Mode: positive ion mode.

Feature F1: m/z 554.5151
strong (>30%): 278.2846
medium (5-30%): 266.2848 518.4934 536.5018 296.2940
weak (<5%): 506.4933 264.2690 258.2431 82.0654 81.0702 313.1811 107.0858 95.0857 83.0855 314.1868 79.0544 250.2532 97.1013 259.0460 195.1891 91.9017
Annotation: [M+H]+ of Cer 34:1;O3, C34H67NO4. tR 645 s.
Peaks: 258.2431 C15H32NO2+; 264.2690 C18H34N+; 266.2848 C18H36N+; 278.2846 C19H36N+; 296.2940 C19H38NO+; 506.4933 C33H64NO2+ loss of CH4O2; 518.4934 C34H64NO2+ loss of 2 H2O

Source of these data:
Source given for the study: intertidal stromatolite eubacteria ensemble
Acquired on: Q Exactive
Preparation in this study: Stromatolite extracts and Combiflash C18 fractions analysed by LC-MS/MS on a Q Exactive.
Setting: intertidal pool
Study: South African Stromatolites 03/18 Scoenmakerskop
